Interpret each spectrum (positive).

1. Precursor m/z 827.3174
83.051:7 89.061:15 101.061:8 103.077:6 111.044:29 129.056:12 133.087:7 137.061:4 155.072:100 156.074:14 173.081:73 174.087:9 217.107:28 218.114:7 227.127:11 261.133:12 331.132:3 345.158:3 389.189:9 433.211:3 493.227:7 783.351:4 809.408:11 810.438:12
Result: Not annotated. Observed at 5.3 min.

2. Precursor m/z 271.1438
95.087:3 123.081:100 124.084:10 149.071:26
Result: Ion formula probably C16H19N2O2+. (p = 0.80). Observed at 5.3 min.
Peak assignments: 123.081 = C8H11O+; 149.071 = C8H9N2O+

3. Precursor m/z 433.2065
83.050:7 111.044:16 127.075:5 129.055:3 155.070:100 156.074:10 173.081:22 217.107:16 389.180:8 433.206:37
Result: Ion formula C20H33O10+; adduct and structure open. Likely class: Carboxylic acids and derivatives. (p = 0.94). Observed at 5.4 min.
Peak assignments: 83.050 = C5H7O+; 111.044 = C6H7O2+; 127.075 = C7H11O2+; 173.081 = C8H13O4+; 217.107 = C10H17O5+; 389.180 = C18H29O9+ loss of C2H4O; 433.206 = C20H33O10+ precursor

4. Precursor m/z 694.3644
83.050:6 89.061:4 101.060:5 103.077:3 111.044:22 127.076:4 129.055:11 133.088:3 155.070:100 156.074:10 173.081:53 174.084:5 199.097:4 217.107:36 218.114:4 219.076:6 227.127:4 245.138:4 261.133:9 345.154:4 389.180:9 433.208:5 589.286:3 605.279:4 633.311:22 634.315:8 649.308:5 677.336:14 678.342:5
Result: Ion formula probably C32H56NO15+. (p = 0.53). Observed at 5.4 min.
Peak assignments: 83.050 = C5H7O+; 101.060 = C5H9O2+; 111.044 = C6H7O2+; 127.076 = C7H11O2+; 129.055 = C6H9O3+; 173.081 = C8H13O4+; 217.107 = C10H17O5+; 261.133 = C12H21O6+; 345.154 = C16H25O8+; 389.180 = C18H29O9+; 433.208 = C20H33O10+; 633.311 = C30H49O14+ loss of C2H7NO; 649.308 = C30H49O15+ loss of C2H7N; 677.336 = C32H53O15+ loss of NH3

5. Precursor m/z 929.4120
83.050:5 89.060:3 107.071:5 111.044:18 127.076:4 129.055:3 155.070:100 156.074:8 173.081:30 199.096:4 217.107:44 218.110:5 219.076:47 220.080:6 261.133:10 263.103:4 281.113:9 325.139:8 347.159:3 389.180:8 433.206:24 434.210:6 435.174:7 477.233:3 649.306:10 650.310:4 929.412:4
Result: No annotation. Observed at 5.4 min.

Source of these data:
Sample origin: Homo sapiens
Acquired on: Q Exactive
Preparation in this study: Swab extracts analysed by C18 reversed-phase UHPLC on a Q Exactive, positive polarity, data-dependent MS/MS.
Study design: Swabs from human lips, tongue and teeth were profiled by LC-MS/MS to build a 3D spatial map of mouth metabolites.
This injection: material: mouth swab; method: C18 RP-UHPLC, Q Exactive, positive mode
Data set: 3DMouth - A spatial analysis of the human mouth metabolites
Tags: Human, Swab, Mouth, Teeth
